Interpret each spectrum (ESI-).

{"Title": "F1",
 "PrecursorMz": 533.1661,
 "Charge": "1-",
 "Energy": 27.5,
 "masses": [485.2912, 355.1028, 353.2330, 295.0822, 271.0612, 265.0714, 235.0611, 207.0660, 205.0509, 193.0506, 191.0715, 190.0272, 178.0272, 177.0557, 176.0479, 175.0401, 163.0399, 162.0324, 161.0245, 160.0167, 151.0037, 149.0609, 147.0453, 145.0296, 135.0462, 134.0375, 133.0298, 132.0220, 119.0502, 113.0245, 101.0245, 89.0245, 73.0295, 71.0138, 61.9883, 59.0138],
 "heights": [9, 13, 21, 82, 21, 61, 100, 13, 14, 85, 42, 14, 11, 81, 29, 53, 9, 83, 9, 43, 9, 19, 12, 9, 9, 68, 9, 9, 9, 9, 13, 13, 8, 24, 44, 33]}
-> Ion formula C26H29O12-; adduct and structure open.
Peaks: 59.0138 C2H3O2-; 71.0138 C3H3O2-; 73.0295 C3H5O2-; 89.0245 C3H5O3-; 101.0245 C4H5O3-; 113.0245 C5H5O3-; 119.0502 C8H7O-; 133.0298 C8H5O2-; 134.0375 C8H6O2-•; 135.0462 C8H7O2-; 145.0296 C9H5O2-; 147.0453 C9H7O2-; 149.0609 C9H9O2-; 161.0245 C9H5O3-; 162.0324 C9H6O3-•; 163.0399 C9H7O3-; 175.0401 C10H7O3-; 176.0479 C10H8O3-•; 177.0557 C10H9O3-; 178.0272 C9H6O4-•; 190.0272 C10H6O4-•; 191.0715 C11H11O3-; 193.0506 C10H9O4-; 205.0509 C11H9O4-; 207.0660 C11H11O4-; 235.0611 C12H11O5-; 265.0714 C13H13O6-; 271.0612 C15H11O5-; 295.0822 C14H15O7-; 355.1028 C16H19O9-

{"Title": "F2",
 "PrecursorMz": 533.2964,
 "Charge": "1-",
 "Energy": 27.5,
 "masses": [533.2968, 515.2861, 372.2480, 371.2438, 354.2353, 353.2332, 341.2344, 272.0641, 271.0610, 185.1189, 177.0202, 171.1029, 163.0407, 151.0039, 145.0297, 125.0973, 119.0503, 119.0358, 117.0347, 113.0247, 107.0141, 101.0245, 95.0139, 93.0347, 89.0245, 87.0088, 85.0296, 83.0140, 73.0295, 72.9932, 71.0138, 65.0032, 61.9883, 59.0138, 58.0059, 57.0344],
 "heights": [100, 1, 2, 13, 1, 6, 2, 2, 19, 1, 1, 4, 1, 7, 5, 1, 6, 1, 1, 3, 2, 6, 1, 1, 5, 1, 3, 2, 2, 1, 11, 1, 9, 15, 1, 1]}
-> Ion formula C26H45O11-; adduct and structure open.
Peaks: 57.0344 C3H5O-; 59.0138 C2H3O2-; 65.0032 C4HO-; 71.0138 C3H3O2-; 72.9932 C2HO3-; 73.0295 C3H5O2-; 83.0140 C4H3O2-; 85.0296 C4H5O2-; 87.0088 C3H3O3-; 89.0245 C3H5O3-; 93.0347 C6H5O-; 95.0139 C5H3O2-; 101.0245 C4H5O3-; 113.0247 C5H5O3-; 117.0347 C8H5O-; 119.0358 C4H7O4-; 119.0503 C8H7O-; 125.0973 C8H13O-; 145.0297 C9H5O2-; 163.0407 C9H7O3-; 171.1029 C9H15O3-; 177.0202 C9H5O4-; 185.1189 C10H17O3-; 271.0610 C15H11O5-; 341.2344 C19H33O5-; 353.2332 C20H33O5-; 371.2438 C20H35O6-; 515.2861 C26H43O10-; 533.2968 precursor

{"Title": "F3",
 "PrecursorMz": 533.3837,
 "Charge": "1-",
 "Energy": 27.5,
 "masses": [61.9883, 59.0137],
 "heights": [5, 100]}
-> Ion formula C32H53O6-; adduct and structure open.
Peaks: 59.0137 C2H3O2-

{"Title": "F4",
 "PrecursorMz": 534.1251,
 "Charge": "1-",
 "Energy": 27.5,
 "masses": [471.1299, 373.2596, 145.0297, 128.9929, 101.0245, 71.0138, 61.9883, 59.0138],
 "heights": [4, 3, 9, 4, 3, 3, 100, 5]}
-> Precursor ion composition C24H24NO13-; no structure assigned.
Peaks: 59.0138 C2H3O2-; 145.0297 C9H5O2-

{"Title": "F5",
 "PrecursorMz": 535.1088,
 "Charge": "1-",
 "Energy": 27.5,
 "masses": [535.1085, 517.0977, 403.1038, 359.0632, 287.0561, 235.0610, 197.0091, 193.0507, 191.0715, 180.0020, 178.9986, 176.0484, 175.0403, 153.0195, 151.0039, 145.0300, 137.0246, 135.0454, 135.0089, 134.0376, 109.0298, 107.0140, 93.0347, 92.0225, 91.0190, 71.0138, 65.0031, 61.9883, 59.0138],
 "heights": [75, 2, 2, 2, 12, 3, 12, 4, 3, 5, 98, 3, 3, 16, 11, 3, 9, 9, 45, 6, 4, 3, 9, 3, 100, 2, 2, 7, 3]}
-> C24H23O14-; most likely C24H24O14 as [M-H]-. No structure assigned.
Peaks: 93.0347 C6H5O-; 109.0298 C6H5O2-; 135.0454 C8H7O2-; 137.0246 C7H5O3-; 153.0195 C7H5O4-; 193.0507 C10H9O4-; 197.0091 C8H5O6-; 287.0561 C15H11O6-; 535.1085 precursor

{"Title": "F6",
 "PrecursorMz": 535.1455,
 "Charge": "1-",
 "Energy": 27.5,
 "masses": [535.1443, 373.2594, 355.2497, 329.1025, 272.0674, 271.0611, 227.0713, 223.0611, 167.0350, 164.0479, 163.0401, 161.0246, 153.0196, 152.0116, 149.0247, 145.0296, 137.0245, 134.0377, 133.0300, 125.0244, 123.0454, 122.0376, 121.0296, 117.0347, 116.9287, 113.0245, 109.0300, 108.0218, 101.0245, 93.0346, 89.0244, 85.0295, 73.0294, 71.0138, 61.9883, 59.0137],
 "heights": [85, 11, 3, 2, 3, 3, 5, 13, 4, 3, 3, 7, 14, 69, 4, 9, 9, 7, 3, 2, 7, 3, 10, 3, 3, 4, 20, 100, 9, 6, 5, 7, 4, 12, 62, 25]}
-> Ion formula C25H27O13-; adduct and structure open.
Peaks: 59.0137 C2H3O2-; 71.0138 C3H3O2-; 85.0295 C4H5O2-; 89.0244 C3H5O3-; 93.0346 C6H5O-; 101.0245 C4H5O3-; 108.0218 C6H4O2-•; 109.0300 C6H5O2-; 121.0296 C7H5O2-; 123.0454 C7H7O2-; 137.0245 C7H5O3-; 145.0296 C9H5O2-; 152.0116 C7H4O4-•; 153.0196 C7H5O4-; 161.0246 C9H5O3-; 167.0350 C8H7O4-; 223.0611 C11H11O5-; 227.0713 C14H11O3-; 535.1443 precursor

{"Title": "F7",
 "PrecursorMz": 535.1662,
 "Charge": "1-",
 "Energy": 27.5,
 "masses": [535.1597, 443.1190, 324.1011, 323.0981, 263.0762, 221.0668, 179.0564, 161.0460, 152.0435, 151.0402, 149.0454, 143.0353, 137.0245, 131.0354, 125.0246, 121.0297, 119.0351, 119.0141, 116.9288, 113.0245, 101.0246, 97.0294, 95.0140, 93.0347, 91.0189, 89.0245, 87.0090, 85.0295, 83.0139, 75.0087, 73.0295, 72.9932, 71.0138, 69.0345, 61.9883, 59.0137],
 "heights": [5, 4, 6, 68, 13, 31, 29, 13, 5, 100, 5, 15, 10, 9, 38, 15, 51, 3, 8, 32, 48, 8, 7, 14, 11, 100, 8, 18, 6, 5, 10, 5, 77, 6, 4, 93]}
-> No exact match. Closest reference: 2-(hydroxymethyl)-6-[[3,4,5-trihydroxy-6-(4-prop-2-enylphenoxy)oxan-2-yl]methoxy]oxane-3,4,5-triol, C=CCc1ccc(OC2OC(COC3OC(CO)C(O)C(O)C3O)C(O)C(O)C2O)cc1 ([M+HCOO]- 503.1770), shifted by +31.9898 (+O2). (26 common, 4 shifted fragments) So [M+HCOO]- of C21H30O13. Most simply two more oxygens, position undetermined. The link is tentative. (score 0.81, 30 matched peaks).
Peaks: 59.0137 C2H3O2-; 69.0345 C4H5O-; 71.0138 C3H3O2-; 72.9932 C2HO3-; 73.0295 C3H5O2-; 75.0087 C2H3O3-; 83.0139 C4H3O2-; 85.0295 C4H5O2-; 87.0090 C3H3O3-; 89.0245 C3H5O3-; 95.0140 C5H3O2-; 97.0294 C5H5O2-; 101.0246 C4H5O3-; 113.0245 C5H5O3-; 119.0351 C4H7O4-; 125.0246 C6H5O3-; 131.0354 C5H7O4-; 143.0353 C6H7O4-; 149.0454 C5H9O5-; 161.0460 C6H9O5-; 179.0564 C6H11O6-; 221.0668 C8H13O7-; 323.0981 C12H19O10-

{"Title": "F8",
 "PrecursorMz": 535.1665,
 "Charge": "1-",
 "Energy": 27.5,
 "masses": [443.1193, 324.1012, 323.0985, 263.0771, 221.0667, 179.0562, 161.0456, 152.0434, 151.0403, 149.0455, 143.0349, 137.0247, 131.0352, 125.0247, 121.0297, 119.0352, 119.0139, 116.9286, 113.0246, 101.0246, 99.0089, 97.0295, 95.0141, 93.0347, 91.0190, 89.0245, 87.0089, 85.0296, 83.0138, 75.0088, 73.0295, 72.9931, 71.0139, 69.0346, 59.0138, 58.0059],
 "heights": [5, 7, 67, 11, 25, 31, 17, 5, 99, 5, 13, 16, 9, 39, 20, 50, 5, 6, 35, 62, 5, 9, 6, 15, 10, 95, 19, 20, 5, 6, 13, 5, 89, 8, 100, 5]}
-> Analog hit: 2-(hydroxymethyl)-6-[[3,4,5-trihydroxy-6-(4-prop-2-enylphenoxy)oxan-2-yl]methoxy]oxane-3,4,5-triol | C=CCc1ccc(OC2OC(COC3OC(CO)C(O)C(O)C3O)C(O)C(O)C2O)cc1 | [M+HCOO]- | delta +31.9898 | +O2. 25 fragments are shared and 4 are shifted. That gives C21H30O13 ([M+HCOO]-). Probably two more oxygens; the site is not known. Treat the relationship as a lead only. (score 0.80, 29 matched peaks).
Peaks: 59.0138 C2H3O2-; 69.0346 C4H5O-; 71.0139 C3H3O2-; 72.9931 C2HO3-; 73.0295 C3H5O2-; 75.0088 C2H3O3-; 83.0138 C4H3O2-; 85.0296 C4H5O2-; 87.0089 C3H3O3-; 89.0245 C3H5O3-; 95.0141 C5H3O2-; 97.0295 C5H5O2-; 99.0089 C4H3O3-; 101.0246 C4H5O3-; 113.0246 C5H5O3-; 119.0352 C4H7O4-; 125.0247 C6H5O3-; 131.0352 C5H7O4-; 143.0349 C6H7O4-; 149.0455 C5H9O5-; 161.0456 C6H9O5-; 179.0562 C6H11O6-; 221.0667 C8H13O7-; 263.0771 C10H15O8-; 323.0985 C12H19O10-

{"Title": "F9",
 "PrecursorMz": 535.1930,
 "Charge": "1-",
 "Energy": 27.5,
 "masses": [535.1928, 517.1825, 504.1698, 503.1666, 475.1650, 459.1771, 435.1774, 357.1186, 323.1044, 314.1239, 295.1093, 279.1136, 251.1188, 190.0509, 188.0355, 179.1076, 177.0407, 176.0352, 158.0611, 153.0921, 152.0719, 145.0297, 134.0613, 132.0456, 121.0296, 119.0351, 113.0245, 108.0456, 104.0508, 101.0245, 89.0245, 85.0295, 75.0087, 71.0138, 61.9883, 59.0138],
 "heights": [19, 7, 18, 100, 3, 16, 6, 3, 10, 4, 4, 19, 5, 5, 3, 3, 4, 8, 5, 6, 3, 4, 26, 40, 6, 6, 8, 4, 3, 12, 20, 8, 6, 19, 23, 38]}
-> Ion formula C25H31N2O11-; adduct and structure open.
Peaks: 59.0138 C2H3O2-; 71.0138 C3H3O2-; 75.0087 C2H3O3-; 85.0295 C4H5O2-; 89.0245 C3H5O3-; 101.0245 C4H5O3-; 108.0456 C6H6NO-; 113.0245 C5H5O3-; 119.0351 C4H7O4-; 121.0296 C7H5O2-; 132.0456 C8H6NO-; 134.0613 C8H8NO-; 145.0297 C9H5O2-; 153.0921 C9H13O2-; 158.0611 C10H8NO-; 176.0352 C9H6NO3-; 190.0509 C10H8NO3-; 251.1188 C16H15N2O-; 279.1136 C17H15N2O2-; 295.1093 C17H15N2O3-; 323.1044 C18H15N2O4-; 435.1774 C21H27N2O8-; 459.1771 C23H27N2O8-; 503.1666 C24H27N2O10-; 517.1825 C25H29N2O10-; 535.1928 precursor

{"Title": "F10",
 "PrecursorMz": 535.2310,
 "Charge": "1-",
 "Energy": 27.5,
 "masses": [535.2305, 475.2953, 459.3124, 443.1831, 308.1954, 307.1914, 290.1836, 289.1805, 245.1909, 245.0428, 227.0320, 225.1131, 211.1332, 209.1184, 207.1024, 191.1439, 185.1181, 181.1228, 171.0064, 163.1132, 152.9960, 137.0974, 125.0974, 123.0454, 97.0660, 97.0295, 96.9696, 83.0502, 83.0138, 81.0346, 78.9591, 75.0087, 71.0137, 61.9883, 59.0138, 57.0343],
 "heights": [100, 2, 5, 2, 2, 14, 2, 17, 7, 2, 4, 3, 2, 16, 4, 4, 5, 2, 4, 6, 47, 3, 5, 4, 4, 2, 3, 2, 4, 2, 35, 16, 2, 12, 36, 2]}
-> Ion formula C24H40O11P-; adduct and structure open.
Peaks: 59.0138 C2H3O2-; 75.0087 C2H3O3-; 78.9591 O3P-; 81.0346 C5H5O-; 83.0138 C4H3O2-; 83.0502 C5H7O-; 96.9696 H2O4P-; 97.0295 C5H5O2-; 97.0660 C6H9O-; 123.0454 C7H7O2-; 125.0974 C8H13O-; 137.0974 C9H13O-; 152.9960 C3H6O5P-; 163.1132 C11H15O-; 171.0064 C3H8O6P-; 181.1228 C11H17O2-; 185.1181 C10H17O3-; 191.1439 C13H19O-; 207.1024 C12H15O3-; 209.1184 C12H17O3-; 225.1131 C12H17O4-; 227.0320 C6H12O7P-; 245.0428 C6H14O8P-; 245.1909 C17H25O-; 289.1805 C18H25O3-; 307.1914 C18H27O4-; 535.2305 precursor

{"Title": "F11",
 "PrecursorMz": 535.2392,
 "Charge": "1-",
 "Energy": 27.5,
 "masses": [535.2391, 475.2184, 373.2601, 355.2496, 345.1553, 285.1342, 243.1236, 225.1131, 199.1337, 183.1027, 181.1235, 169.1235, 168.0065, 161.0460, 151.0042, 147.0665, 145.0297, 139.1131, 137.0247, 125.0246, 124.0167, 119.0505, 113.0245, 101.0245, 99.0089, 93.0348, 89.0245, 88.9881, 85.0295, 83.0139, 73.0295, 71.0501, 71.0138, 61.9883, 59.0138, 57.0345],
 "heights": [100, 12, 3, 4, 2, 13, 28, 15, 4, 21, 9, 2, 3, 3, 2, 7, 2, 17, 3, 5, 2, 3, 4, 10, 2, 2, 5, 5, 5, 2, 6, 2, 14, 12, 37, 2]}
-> Ion formula probably C24H39O13-.
Peaks: 57.0345 C3H5O-; 59.0138 C2H3O2-; 71.0138 C3H3O2-; 71.0501 C4H7O-; 73.0295 C3H5O2-; 83.0139 C4H3O2-; 85.0295 C4H5O2-; 88.9881 C2HO4-; 89.0245 C3H5O3-; 93.0348 C6H5O-; 99.0089 C4H3O3-; 101.0245 C4H5O3-; 113.0245 C5H5O3-; 119.0505 C8H7O-; 125.0246 C6H5O3-; 137.0247 C7H5O3-; 139.1131 C9H15O-; 145.0297 C9H5O2-; 147.0665 C6H11O4-; 161.0460 C6H9O5-; 169.1235 C10H17O2-; 181.1235 C11H17O2-; 183.1027 C10H15O3-; 199.1337 C11H19O3-; 225.1131 C12H17O4-; 243.1236 C12H19O5-; 285.1342 C14H21O6-; 345.1553 C16H25O8-; 355.2496 C20H35O5-; 373.2601 C20H37O6-; 475.2184 C22H35O11-; 535.2391 precursor

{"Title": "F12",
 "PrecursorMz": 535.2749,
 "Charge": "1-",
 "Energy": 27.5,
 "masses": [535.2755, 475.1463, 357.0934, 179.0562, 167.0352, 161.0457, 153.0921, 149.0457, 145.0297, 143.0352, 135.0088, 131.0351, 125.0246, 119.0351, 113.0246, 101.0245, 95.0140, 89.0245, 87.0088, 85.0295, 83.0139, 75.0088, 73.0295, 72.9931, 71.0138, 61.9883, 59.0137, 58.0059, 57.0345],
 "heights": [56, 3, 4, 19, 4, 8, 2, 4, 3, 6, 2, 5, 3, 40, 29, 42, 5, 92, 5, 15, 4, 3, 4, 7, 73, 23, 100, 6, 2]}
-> Ion formula C25H43O12-; adduct and structure open.
Peaks: 59.0137 C2H3O2-; 71.0138 C3H3O2-; 72.9931 C2HO3-; 85.0295 C4H5O2-; 87.0088 C3H3O3-; 89.0245 C3H5O3-; 95.0140 C5H3O2-; 101.0245 C4H5O3-; 113.0246 C5H5O3-; 119.0351 C4H7O4-; 131.0351 C5H7O4-; 143.0352 C6H7O4-; 161.0457 C6H9O5-; 179.0562 C6H11O6-; 535.2755 precursor

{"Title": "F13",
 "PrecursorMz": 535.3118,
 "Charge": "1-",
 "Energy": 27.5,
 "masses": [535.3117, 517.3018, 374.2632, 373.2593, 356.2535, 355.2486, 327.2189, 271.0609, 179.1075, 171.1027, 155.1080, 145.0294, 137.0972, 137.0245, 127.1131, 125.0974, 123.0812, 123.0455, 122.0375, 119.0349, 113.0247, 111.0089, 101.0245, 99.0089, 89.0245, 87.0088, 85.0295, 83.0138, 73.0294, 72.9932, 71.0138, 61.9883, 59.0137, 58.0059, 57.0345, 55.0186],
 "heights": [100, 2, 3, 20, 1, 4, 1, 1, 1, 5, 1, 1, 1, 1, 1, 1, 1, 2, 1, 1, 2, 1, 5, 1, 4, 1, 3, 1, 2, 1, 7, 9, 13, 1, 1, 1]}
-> Ion formula C26H47O11-; adduct and structure open.
Peaks: 55.0186 C3H3O-; 57.0345 C3H5O-; 59.0137 C2H3O2-; 71.0138 C3H3O2-; 73.0294 C3H5O2-; 83.0138 C4H3O2-; 85.0295 C4H5O2-; 87.0088 C3H3O3-; 89.0245 C3H5O3-; 101.0245 C4H5O3-; 113.0247 C5H5O3-; 123.0455 C7H7O2-; 125.0974 C8H13O-; 137.0972 C9H13O-; 145.0294 C9H5O2-; 155.1080 C9H15O2-; 171.1027 C9H15O3-; 355.2486 C20H35O5-; 373.2593 C20H37O6-; 517.3018 C26H45O10-; 535.3117 precursor

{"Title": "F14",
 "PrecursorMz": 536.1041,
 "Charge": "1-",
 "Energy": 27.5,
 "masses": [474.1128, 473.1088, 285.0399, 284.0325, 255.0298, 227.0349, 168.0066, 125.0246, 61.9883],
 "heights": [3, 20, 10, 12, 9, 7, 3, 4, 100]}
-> Formula only (level 4): ion C23H22NO14-; adduct uncertain.
Peaks: 227.0349 C13H7O4-; 284.0325 C15H8O6-•; 285.0399 C15H9O6-

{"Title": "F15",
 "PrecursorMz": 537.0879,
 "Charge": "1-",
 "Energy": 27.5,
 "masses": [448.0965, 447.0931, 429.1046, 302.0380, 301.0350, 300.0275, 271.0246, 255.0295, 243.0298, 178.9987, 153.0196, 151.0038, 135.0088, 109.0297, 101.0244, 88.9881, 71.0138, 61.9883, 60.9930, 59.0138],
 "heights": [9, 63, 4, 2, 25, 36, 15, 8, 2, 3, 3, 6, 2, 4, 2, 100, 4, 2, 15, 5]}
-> Ion formula probably C23H21O15-.
Peaks: 59.0138 C2H3O2-; 60.9930 CHO3-; 71.0138 C3H3O2-; 88.9881 C2HO4-; 300.0275 C15H8O7-•; 301.0350 C15H9O7-; 447.0931 C21H19O11-

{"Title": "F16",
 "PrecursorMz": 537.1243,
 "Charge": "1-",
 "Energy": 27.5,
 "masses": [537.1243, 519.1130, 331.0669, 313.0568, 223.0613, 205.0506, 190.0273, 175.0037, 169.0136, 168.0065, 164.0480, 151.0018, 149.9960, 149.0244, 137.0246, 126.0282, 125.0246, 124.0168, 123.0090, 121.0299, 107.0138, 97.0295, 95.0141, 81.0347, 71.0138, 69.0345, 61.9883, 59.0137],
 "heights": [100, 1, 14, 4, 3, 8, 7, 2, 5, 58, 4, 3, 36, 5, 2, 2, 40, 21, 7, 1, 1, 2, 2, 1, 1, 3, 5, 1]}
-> C24H25O14-; most likely C24H26O14 as [M-H]-. No structure assigned.
Peaks: 69.0345 C4H5O-; 124.0168 C6H4O3-•; 125.0246 C6H5O3-; 149.0244 C8H5O3-; 168.0065 C7H4O5-•; 169.0136 C7H5O5-; 190.0273 C10H6O4-•; 205.0506 C11H9O4-; 223.0613 C11H11O5-; 313.0568 C13H13O9-; 331.0669 C13H15O10-; 537.1243 precursor

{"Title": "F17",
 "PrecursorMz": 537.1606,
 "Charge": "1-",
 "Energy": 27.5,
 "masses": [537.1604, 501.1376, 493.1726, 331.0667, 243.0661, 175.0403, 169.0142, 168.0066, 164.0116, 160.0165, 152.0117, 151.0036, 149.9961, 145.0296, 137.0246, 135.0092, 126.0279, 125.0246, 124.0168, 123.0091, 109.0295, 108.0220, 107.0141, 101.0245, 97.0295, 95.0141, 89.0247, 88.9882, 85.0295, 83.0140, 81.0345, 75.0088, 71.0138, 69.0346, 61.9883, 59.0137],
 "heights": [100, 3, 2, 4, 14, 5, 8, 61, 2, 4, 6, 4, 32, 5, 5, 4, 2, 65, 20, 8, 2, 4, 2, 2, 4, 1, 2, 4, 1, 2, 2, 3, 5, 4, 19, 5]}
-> Ion formula probably C25H29O13-.
Peaks: 59.0137 C2H3O2-; 69.0346 C4H5O-; 71.0138 C3H3O2-; 75.0088 C2H3O3-; 88.9882 C2HO4-; 97.0295 C5H5O2-; 124.0168 C6H4O3-•; 125.0246 C6H5O3-; 137.0246 C7H5O3-; 145.0296 C9H5O2-; 168.0066 C7H4O5-•; 169.0142 C7H5O5-; 175.0403 C10H7O3-; 243.0661 C14H11O4-; 331.0667 C13H15O10-; 537.1604 precursor

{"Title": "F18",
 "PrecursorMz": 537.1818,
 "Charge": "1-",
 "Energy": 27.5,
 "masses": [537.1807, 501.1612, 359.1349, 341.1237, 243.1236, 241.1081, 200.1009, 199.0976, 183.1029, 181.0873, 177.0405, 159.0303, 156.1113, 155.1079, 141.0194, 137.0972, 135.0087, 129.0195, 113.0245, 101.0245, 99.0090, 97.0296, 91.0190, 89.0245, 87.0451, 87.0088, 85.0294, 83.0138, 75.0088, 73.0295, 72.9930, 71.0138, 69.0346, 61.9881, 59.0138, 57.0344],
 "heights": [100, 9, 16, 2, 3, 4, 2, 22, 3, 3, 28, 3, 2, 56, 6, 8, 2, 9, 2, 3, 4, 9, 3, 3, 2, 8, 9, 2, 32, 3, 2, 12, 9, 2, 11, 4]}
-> Ion formula C22H33O15-; adduct and structure open.
Peaks: 57.0344 C3H5O-; 59.0138 C2H3O2-; 69.0346 C4H5O-; 71.0138 C3H3O2-; 73.0295 C3H5O2-; 75.0088 C2H3O3-; 85.0294 C4H5O2-; 87.0088 C3H3O3-; 89.0245 C3H5O3-; 97.0296 C5H5O2-; 99.0090 C4H3O3-; 101.0245 C4H5O3-; 129.0195 C5H5O4-; 137.0972 C9H13O-; 141.0194 C6H5O4-; 155.1079 C9H15O2-; 159.0303 C6H7O5-; 177.0405 C6H9O6-; 181.0873 C10H13O3-; 183.1029 C10H15O3-; 199.0976 C10H15O4-; 241.1081 C12H17O5-; 243.1236 C12H19O5-; 359.1349 C16H23O9-; 501.1612 C22H29O13-; 537.1807 precursor
